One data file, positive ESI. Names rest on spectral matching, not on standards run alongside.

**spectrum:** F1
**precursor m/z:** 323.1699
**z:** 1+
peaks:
m/z 217.1069, intensity 100, assignment C10H17O5+
m/z 173.0809, intensity 64
m/z 155.0702, intensity 56
m/z 111.0444, intensity 31, assignment C6H7O2+
m/z 218.1102, intensity 14
m/z 129.0549, intensity 11, assignment C6H9O3+
m/z 199.0966, intensity 9
m/z 261.1333, intensity 8, assignment C12H21O6+ (C2H6O2 lost)
m/z 174.0867, intensity 8
m/z 156.0758, intensity 6
m/z 101.0613, intensity 5, assignment C5H9O2+
m/z 83.0505, intensity 5, assignment C5H7O+
m/z 89.0603, intensity 5, assignment C4H9O2+
Interpretation: Composition C14H27O8+; not identified further. Likely class: Fatty Acyls. Confidence 0.98. Elutes at 3 s.

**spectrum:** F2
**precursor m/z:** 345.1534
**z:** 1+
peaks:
m/z 155.0703, intensity 100
m/z 173.0809, intensity 71
m/z 345.1533, intensity 36, assignment C16H25O8+ (precursor)
m/z 217.1073, intensity 31, assignment C10H17O5+
m/z 111.0457, intensity 21, assignment C6H7O2+
m/z 156.0751, intensity 9
m/z 129.0561, intensity 6, assignment C6H9O3+
m/z 83.0503, intensity 6, assignment C5H7O+
m/z 174.0865, intensity 5
m/z 101.0611, intensity 4, assignment C5H9O2+
m/z 127.0760, intensity 4, assignment C7H11O2+
Interpretation: Composition C16H25O8+; not identified further. Confidence 0.99. Elutes at 6 s.

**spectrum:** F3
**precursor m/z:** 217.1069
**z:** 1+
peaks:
m/z 155.0702, intensity 100
m/z 173.0808, intensity 74
m/z 217.1069, intensity 65, assignment C10H17O5+ (precursor)
m/z 111.0443, intensity 55, assignment C6H7O2+
m/z 129.0547, intensity 23, assignment C6H9O3+ (C4H8O2 lost)
m/z 83.0497, intensity 15, assignment C5H7O+
m/z 101.0601, intensity 14, assignment C5H9O2+
m/z 156.0736, intensity 11
m/z 89.0602, intensity 10, assignment C4H9O2+
m/z 199.0965, intensity 8, assignment C10H15O4+ (H2O lost)
m/z 174.0842, intensity 8
m/z 127.0755, intensity 5, assignment C7H11O2+ (C3H6O3 lost)
m/z 112.0476, intensity 4
Interpretation: Composition C10H17O5+; not identified further. Possibly formed in the source. Confidence 0.99. Elutes at 8 s.

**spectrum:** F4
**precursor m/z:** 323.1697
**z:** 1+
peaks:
m/z 217.1068, intensity 100, assignment C10H17O5+
m/z 173.0808, intensity 56
m/z 155.0702, intensity 48
m/z 111.0443, intensity 30, assignment C6H7O2+
m/z 218.1105, intensity 15
m/z 129.0550, intensity 11, assignment C6H9O3+
m/z 261.1337, intensity 8, assignment C12H21O6+ (C2H6O2 lost)
m/z 174.0847, intensity 8
m/z 199.0963, intensity 8
m/z 89.0612, intensity 5, assignment C4H9O2+
Interpretation: Composition C14H27O8+; not identified further. Likely class: Fatty Acyls. Confidence 0.98. Elutes at 10 s.

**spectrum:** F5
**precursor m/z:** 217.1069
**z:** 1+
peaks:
m/z 155.0702, intensity 100
m/z 173.0808, intensity 71
m/z 217.1067, intensity 69, assignment C10H17O5+ (precursor)
m/z 111.0443, intensity 51, assignment C6H7O2+
m/z 129.0547, intensity 22, assignment C6H9O3+ (C4H8O2 lost)
m/z 194.9433, intensity 16
m/z 83.0497, intensity 15, assignment C5H7O+
m/z 101.0601, intensity 12, assignment C5H9O2+
m/z 156.0734, intensity 10
m/z 199.0961, intensity 10, assignment C10H15O4+ (H2O lost)
m/z 89.0602, intensity 9, assignment C4H9O2+
m/z 174.0842, intensity 8
m/z 127.0755, intensity 5, assignment C7H11O2+ (C3H6O3 lost)
m/z 112.0476, intensity 4
Interpretation: Composition C10H17O5+; not identified further. Possibly formed in the source. Confidence 0.99. Elutes at 14 s.

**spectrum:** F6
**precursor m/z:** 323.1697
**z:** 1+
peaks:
m/z 217.1069, intensity 100, assignment C10H17O5+
m/z 173.0808, intensity 55
m/z 155.0702, intensity 45
m/z 111.0444, intensity 30, assignment C6H7O2+
m/z 218.1106, intensity 13
m/z 129.0547, intensity 10, assignment C6H9O3+
m/z 199.0968, intensity 8
m/z 174.0866, intensity 8
m/z 261.1369, intensity 7, assignment C12H21O6+ (C2H6O2 lost)
m/z 101.0612, intensity 5, assignment C5H9O2+
m/z 156.0757, intensity 5
m/z 89.0610, intensity 4, assignment C4H9O2+
Interpretation: Composition C14H27O8+; not identified further. Likely class: Fatty Acyls. Confidence 0.98. Elutes at 15 s.

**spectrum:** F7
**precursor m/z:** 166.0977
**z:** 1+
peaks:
m/z 149.0709, intensity 100, assignment C8H9N2O+ (NH3 lost)
m/z 84.9602, intensity 35
m/z 166.0977, intensity 17, assignment C8H12N3O+ (precursor)
m/z 122.0965, intensity 17
m/z 96.0812, intensity 12, assignment C6H10N+ (C2H2N2O lost)
m/z 150.0745, intensity 11
m/z 102.9706, intensity 10
m/z 121.0762, intensity 9, assignment C7H9N2+ (CH3NO lost)
m/z 125.1074, intensity 9
m/z 138.0914, intensity 8
m/z 139.0863, intensity 8, assignment C7H11N2O+ (HCN lost)
m/z 124.0758, intensity 7, assignment C7H10NO+ (CH2N2 lost)
m/z 123.0918, intensity 7, assignment C7H11N2+ (HNCO lost)
m/z 120.9810, intensity 6
m/z 126.0913, intensity 6, assignment C7H12NO+ (CN2 lost)
m/z 106.0654, intensity 5, assignment C7H8N+ (CH4N2O lost)
m/z 137.0835, intensity 5
Interpretation: Ion C8H12N3O+, likely [M+H]+ of C8H11N3O; structure open. Confidence 0.97. Elutes at 19 s.
Structure candidates for C8H11N3O [M+H]+, most likely first: (3-amino-4-methylphenyl)urea, Cc1ccc(NC(N)=O)cc1N (0.17); (5-amino-2-methylphenyl)urea, Cc1ccc(N)cc1NC(N)=O (0.03); none of these (0.80)

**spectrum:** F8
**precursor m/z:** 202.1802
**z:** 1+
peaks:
m/z 202.1800, intensity 100, assignment C11H24NO2+ (precursor)
m/z 102.0917, intensity 47, assignment C5H12NO+
m/z 130.1591, intensity 7
m/z 85.0289, intensity 6
m/z 103.0949, intensity 3
m/z 123.1169, intensity 2, assignment C9H15+ (C2H9NO2 lost)
m/z 85.0653, intensity 2, assignment C5H9O+
m/z 146.1175, intensity 2, assignment C7H16NO2+ (C4H8 lost)
Interpretation: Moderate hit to 4-Hydroxy-1-(2-hydroxyethyl)-2,2,6,6-tetramethylpiperidine, CC1(C)CC(O)CC(C)(C)N1CCO; C11H23NO2 as [M+H]+. The formula is firmer than the structure. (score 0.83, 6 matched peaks). Elutes at 20 s.

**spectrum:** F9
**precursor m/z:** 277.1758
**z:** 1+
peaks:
m/z 277.1756, intensity 100, assignment C12H25N2O5+ (precursor)
m/z 174.1124, intensity 61, assignment C8H16NO3+
m/z 100.0761, intensity 41, assignment C5H10NO+
m/z 130.0863, intensity 38, assignment C6H12NO2+
m/z 112.0760, intensity 12, assignment C6H10NO+
m/z 175.1160, intensity 6
m/z 114.0915, intensity 5, assignment C6H12NO+
m/z 131.0898, intensity 3
m/z 159.0891, intensity 3
Interpretation: Ion C12H25N2O5+, likely [M+H]+ of C12H24N2O5; structure open. Likely class: Oxazinanes. Confidence 0.92. Elutes at 25 s.
Structure candidates for C12H24N2O5 [M+H]+, most likely first: [O-][N+]1(CCOCC[N+]2([O-])CCOCC2)CCOCC1 (in silico) (0.15); 4-[2-(2-morpholin-4-yloxyethoxy)ethoxy]morpholine, C(CON1CCOCC1)OCCON1CCOCC1 (0.04); none of these (0.81)

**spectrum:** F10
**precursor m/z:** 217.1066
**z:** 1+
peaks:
m/z 217.1059, intensity 100, assignment C10H17O5+ (precursor)
m/z 155.0702, intensity 95
m/z 173.0808, intensity 72
m/z 111.0443, intensity 57, assignment C6H7O2+
m/z 114.0915, intensity 25
m/z 129.0546, intensity 24, assignment C6H9O3+ (C4H8O2 lost)
m/z 83.0497, intensity 15, assignment C5H7O+
m/z 101.0601, intensity 12, assignment C5H9O2+
m/z 156.0737, intensity 11
m/z 172.9538, intensity 10
m/z 89.0602, intensity 8, assignment C4H9O2+
m/z 199.0967, intensity 8, assignment C10H15O4+ (H2O lost)
m/z 174.0844, intensity 8
m/z 127.0756, intensity 6, assignment C7H11O2+ (C3H6O3 lost)
m/z 85.0289, intensity 6, assignment C4H5O2+
m/z 112.0477, intensity 4
m/z 118.0862, intensity 4
Interpretation: Composition C10H17O5+; not identified further. Confidence 0.99. Elutes at 27 s.

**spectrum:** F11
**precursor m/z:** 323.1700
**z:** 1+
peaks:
m/z 217.1069, intensity 100, assignment C10H17O5+
m/z 173.0807, intensity 53
m/z 155.0702, intensity 50
m/z 111.0443, intensity 24, assignment C6H7O2+
m/z 218.1103, intensity 15
m/z 129.0547, intensity 10, assignment C6H9O3+
m/z 112.0510, intensity 10
m/z 174.0869, intensity 7
m/z 114.1293, intensity 6
m/z 199.0993, intensity 6
m/z 101.0611, intensity 5, assignment C5H9O2+
m/z 85.0296, intensity 5, assignment C4H5O2+
m/z 89.0609, intensity 5, assignment C4H9O2+
Interpretation: Composition C14H27O8+; not identified further. Likely class: Fatty Acyls. Confidence 0.98. Elutes at 29 s.

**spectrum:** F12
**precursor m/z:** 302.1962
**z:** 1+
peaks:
m/z 302.1958, intensity 100, assignment C15H28NO5+ (precursor)
m/z 102.0917, intensity 72, assignment C5H12NO+
m/z 202.1075, intensity 45, assignment C9H16NO4+
m/z 123.1171, intensity 31, assignment C9H15+
m/z 155.0725, intensity 15
m/z 145.0514, intensity 13, assignment C6H9O4+
m/z 162.0784, intensity 12, assignment C6H12NO4+
m/z 136.0632, intensity 11
m/z 203.1132, intensity 6
m/z 114.0924, intensity 5, assignment C6H12NO+
m/z 110.0723, intensity 5
m/z 208.8853, intensity 4
m/z 84.0819, intensity 4, assignment C5H10N+
m/z 177.0674, intensity 4
m/z 87.0451, intensity 3, assignment C4H7O2+
m/z 226.8965, intensity 3
m/z 218.1518, intensity 3
m/z 208.8647, intensity 3
Interpretation: Ion C15H28NO5+, likely [M+H]+ of C15H27NO5; structure open. Confidence 0.95. Elutes at 31 s.
Structure candidates for C15H27NO5 [M+H]+, most likely first: CC1(C)CC(O)CC(C)(C)N1CCOC(=O)CCC(=O)O (0.30); CC1(C)CC(OC(=O)CCC(=O)O)CC(C)(C)N1CCO (0.30); none of these (0.40)

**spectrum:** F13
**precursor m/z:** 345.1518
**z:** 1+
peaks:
m/z 345.1523, intensity 100, assignment C14H26NaO8+ (precursor)
m/z 155.0705, intensity 23
m/z 173.0834, intensity 14
m/z 102.0924, intensity 6
m/z 114.1290, intensity 4
m/z 217.1082, intensity 4
m/z 173.0695, intensity 4
m/z 111.0457, intensity 4, assignment C6H7O2+
m/z 280.8642, intensity 3
m/z 238.8657, intensity 3
m/z 122.9901, intensity 3
m/z 87.9596, intensity 3
m/z 78.9288, intensity 2
Interpretation: Composition C14H26NaO8+; not identified further. This ion alone may not settle the call. Confidence 0.95. Elutes at 32 s.

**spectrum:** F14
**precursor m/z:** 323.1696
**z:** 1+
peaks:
m/z 217.1069, intensity 100, assignment C10H17O5+
m/z 173.0808, intensity 58
m/z 155.0701, intensity 45
m/z 111.0443, intensity 32, assignment C6H7O2+
m/z 114.1293, intensity 20
m/z 218.1136, intensity 14
m/z 261.1331, intensity 9, assignment C12H21O6+ (C2H6O2 lost)
m/z 129.0563, intensity 9, assignment C6H9O3+
m/z 199.0991, intensity 7
m/z 83.0505, intensity 5, assignment C5H7O+
m/z 89.0610, intensity 5, assignment C4H9O2+
m/z 156.0756, intensity 5
m/z 101.0606, intensity 4, assignment C5H9O2+
Interpretation: Composition C14H27O8+; not identified further. Likely class: Fatty Acyls. Confidence 0.98. Elutes at 35 s.

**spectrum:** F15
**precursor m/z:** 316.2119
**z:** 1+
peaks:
m/z 316.2117, intensity 100, assignment C16H30NO5+ (precursor)
m/z 216.1231, intensity 61, assignment C10H18NO4+
m/z 102.0918, intensity 50, assignment C5H12NO+
m/z 289.0455, intensity 20
m/z 159.0675, intensity 16, assignment C7H11O4+
m/z 123.1185, intensity 14, assignment C9H15+
m/z 176.0932, intensity 9, assignment C7H14NO4+
m/z 271.0327, intensity 7
m/z 84.0818, intensity 6, assignment C5H10N+
m/z 249.0375, intensity 6
m/z 246.0374, intensity 5
m/z 217.1275, intensity 5
m/z 136.9110, intensity 4
m/z 290.0446, intensity 4
m/z 116.1092, intensity 4, assignment C6H14NO+
m/z 169.0305, intensity 4
Interpretation: Ion C16H30NO5+, likely [M+H]+ of C16H29NO5; structure open. Confidence 0.95. Elutes at 36 s.
Structure candidates for C16H29NO5 [M+H]+, most likely first: COC(=O)CCC(=O)OCCN1C(C)(C)CC(O)CC1(C)C (0.37); C=C(CC(=O)OC)OOCCN1C(C)(C)CC(O)CC1(C)C (0.04); CC1(C)CC(O)CC(C)(C)N1CCOC(=O)CCCC(=O)O (in silico) (0.03); none of these (0.56)

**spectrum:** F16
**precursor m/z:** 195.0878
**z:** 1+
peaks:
m/z 178.0610, intensity 100, assignment C8H8N3O2+ (NH3 lost)
m/z 135.0554, intensity 23, assignment C7H7N2O+ (CH4N2O lost)
m/z 89.0602, intensity 11
m/z 161.0344, intensity 10
m/z 179.0648, intensity 10
m/z 135.0444, intensity 6
m/z 172.9524, intensity 5
m/z 144.9975, intensity 4
m/z 172.9919, intensity 4
Interpretation: Composition C8H11N4O2+; not identified further. Confidence 1.00. Elutes at 37 s.
Structure candidates for C8H10N4O2 [M+H]+, most likely first: [3-(carbamoylamino)phenyl]urea, NC(=O)Nc1cccc(NC(N)=O)c1 (0.38); 3-(2-carbamoylhydrazinyl)benzamide, NC(=O)NNc1cccc(C(N)=O)c1 (0.04); none of these (0.58)

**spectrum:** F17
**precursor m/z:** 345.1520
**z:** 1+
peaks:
m/z 345.1519, intensity 100, assignment C14H26NaO8+ (precursor)
m/z 155.0705, intensity 21
m/z 173.0833, intensity 14
m/z 172.9540, intensity 12
m/z 102.0929, intensity 11
m/z 265.0646, intensity 4
m/z 190.9652, intensity 3
m/z 111.0454, intensity 3, assignment C6H7O2+
m/z 217.0729, intensity 3, assignment C9H13O6+
m/z 213.9232, intensity 3
m/z 154.9433, intensity 2
m/z 153.0509, intensity 2
m/z 198.1975, intensity 2
Interpretation: Composition C14H26NaO8+; not identified further. Likely class: Fatty Acyls. This ion alone may not settle the call. Confidence 0.95. Elutes at 38 s.

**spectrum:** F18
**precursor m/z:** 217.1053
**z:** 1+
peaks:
m/z 217.1053, intensity 100
m/z 155.0701, intensity 69
m/z 173.0807, intensity 46
m/z 111.0443, intensity 37, assignment C6H7O2+
m/z 129.0546, intensity 15, assignment C6H9O3+ (C4H8O2 lost)
m/z 83.0497, intensity 11, assignment C5H7O+
m/z 101.0600, intensity 8, assignment C5H9O2+
m/z 156.0736, intensity 7
m/z 194.9433, intensity 6
m/z 89.0602, intensity 6, assignment C4H9O2+
m/z 199.0967, intensity 6, assignment C10H15O4+ (H2O lost)
m/z 200.0427, intensity 6
m/z 174.0843, intensity 6
m/z 127.0754, intensity 4, assignment C7H11O2+ (C3H6O3 lost)
m/z 114.0915, intensity 4
m/z 172.9532, intensity 3
m/z 112.0473, intensity 3
Interpretation: Composition C10H17O5+; not identified further. Confidence 0.99. Elutes at 39 s.

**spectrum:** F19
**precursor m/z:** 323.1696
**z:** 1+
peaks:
m/z 217.1069, intensity 100, assignment C10H17O5+
m/z 173.0807, intensity 60
m/z 155.0701, intensity 51
m/z 111.0443, intensity 26, assignment C6H7O2+
m/z 218.1104, intensity 18
m/z 199.0993, intensity 8
m/z 129.0563, intensity 8, assignment C6H9O3+
m/z 261.1377, intensity 7
m/z 101.0611, intensity 6, assignment C5H9O2+
m/z 83.0504, intensity 6, assignment C5H7O+
m/z 156.0756, intensity 6
m/z 174.0856, intensity 4
Interpretation: Composition C14H27O8+; not identified further. Likely class: Fatty Acyls. Confidence 0.98. Elutes at 40 s.

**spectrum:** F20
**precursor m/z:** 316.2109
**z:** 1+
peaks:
m/z 316.2115, intensity 100, assignment C16H30NO5+ (precursor)
m/z 216.1232, intensity 85, assignment C10H18NO4+
m/z 102.0917, intensity 55, assignment C5H12NO+
m/z 289.0406, intensity 51
m/z 271.0314, intensity 24
m/z 123.0932, intensity 21
m/z 176.0944, intensity 19, assignment C7H14NO4+
m/z 123.1186, intensity 18, assignment C9H15+
m/z 217.1301, intensity 14
m/z 159.0666, intensity 13, assignment C7H11O4+
m/z 246.0381, intensity 7
m/z 299.0287, intensity 6
m/z 249.0380, intensity 6
m/z 115.0401, intensity 5, assignment C5H7O3+
m/z 290.0450, intensity 5
m/z 293.8625, intensity 5
m/z 99.0452, intensity 5, assignment C5H7O2+
m/z 217.1098, intensity 4, assignment C10H17O5+ (C6H13N lost)
Interpretation: Ion C16H30NO5+, likely [M+H]+ of C16H29NO5; structure open. Confidence 0.95. Elutes at 42 s.
Structure candidates for C16H29NO5 [M+H]+, most likely first: COC(=O)CCC(=O)OCCN1C(C)(C)CC(O)CC1(C)C (0.37); C=C(CC(=O)OC)OOCCN1C(C)(C)CC(O)CC1(C)C (0.04); CC1(C)CC(O)CC(C)(C)N1CCOC(=O)CCCC(=O)O (in silico) (0.03); none of these (0.56)

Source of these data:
Species: Homo sapiens
Acquired on: Q Exactive
Preparation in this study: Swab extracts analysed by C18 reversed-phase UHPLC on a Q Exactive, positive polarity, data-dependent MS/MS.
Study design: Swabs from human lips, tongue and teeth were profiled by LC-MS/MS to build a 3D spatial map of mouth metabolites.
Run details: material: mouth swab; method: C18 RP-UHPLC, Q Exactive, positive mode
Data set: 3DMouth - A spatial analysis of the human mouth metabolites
